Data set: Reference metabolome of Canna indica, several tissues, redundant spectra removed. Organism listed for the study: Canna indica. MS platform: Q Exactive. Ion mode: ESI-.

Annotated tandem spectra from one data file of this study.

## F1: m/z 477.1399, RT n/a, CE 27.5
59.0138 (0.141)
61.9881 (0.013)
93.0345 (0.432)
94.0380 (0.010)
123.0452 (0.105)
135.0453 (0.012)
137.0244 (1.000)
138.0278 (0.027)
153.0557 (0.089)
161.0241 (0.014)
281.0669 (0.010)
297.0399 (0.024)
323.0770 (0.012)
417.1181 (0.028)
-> C23H25O11-; most likely C23H26O11 as [M-H]-. No structure assigned.

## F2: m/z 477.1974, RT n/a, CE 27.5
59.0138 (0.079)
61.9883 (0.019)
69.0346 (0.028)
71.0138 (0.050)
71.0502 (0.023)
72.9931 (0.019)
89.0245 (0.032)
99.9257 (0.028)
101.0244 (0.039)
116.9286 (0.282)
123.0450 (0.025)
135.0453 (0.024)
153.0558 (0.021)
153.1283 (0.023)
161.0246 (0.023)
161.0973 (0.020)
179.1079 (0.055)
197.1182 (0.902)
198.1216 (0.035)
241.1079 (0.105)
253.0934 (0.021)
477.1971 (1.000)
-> C21H33O12-; most likely C21H34O12 as [M-H]-. No structure assigned.

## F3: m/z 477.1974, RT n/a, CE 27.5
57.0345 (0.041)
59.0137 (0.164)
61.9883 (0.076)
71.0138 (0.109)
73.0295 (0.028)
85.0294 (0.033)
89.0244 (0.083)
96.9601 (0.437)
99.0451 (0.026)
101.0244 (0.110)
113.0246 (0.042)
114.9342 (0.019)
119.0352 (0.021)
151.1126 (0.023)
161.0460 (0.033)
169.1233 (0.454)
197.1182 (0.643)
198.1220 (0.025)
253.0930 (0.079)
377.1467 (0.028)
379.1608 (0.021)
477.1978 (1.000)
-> Ion formula C21H33O12-; adduct and structure open.

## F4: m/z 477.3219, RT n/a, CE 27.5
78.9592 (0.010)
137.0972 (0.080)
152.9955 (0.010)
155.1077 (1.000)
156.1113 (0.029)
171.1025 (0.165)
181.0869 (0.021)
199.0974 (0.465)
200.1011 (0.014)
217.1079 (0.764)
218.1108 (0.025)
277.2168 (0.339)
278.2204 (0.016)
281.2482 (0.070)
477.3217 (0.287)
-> Ion formula C28H45O6-; adduct and structure open. Class: Fatty Acyls.

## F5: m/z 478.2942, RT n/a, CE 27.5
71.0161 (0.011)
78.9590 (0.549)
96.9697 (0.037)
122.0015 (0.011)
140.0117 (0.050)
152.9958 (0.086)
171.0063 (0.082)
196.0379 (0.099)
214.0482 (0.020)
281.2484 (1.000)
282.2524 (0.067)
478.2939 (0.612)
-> Lipid: LPE 18:1 (C23H46NO7P, [M-H]-).

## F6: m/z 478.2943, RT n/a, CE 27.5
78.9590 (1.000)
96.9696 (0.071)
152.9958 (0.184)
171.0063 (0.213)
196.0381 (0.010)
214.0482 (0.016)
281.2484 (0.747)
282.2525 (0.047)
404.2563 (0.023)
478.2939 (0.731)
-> [M-H]- of LPE 18:1, C23H46NO7P (rule-based lipid annotation).

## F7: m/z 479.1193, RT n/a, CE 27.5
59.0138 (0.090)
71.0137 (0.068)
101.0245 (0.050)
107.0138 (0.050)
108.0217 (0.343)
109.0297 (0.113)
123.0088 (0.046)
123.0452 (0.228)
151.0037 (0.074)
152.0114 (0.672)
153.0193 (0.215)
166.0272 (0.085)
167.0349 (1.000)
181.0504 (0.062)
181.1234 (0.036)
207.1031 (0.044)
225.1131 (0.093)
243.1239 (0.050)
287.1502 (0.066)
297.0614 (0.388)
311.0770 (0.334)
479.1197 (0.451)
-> Ion formula C22H23O12-; adduct and structure open. Class: Tannins.

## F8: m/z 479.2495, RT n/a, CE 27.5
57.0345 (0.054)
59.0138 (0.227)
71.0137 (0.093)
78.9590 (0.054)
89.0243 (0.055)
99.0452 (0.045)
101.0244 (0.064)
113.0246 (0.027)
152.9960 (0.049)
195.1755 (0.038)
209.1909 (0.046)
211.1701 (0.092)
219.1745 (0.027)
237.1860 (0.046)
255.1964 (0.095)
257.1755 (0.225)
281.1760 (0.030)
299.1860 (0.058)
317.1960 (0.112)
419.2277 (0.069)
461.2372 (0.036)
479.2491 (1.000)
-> Peaks explained: 211.1701 C13H23O2-, 101.0244 C4H5O3-, 71.0137 C3H3O2-, 59.0138 C2H3O2-. Ion formula C22H39O11-; adduct and structure open.
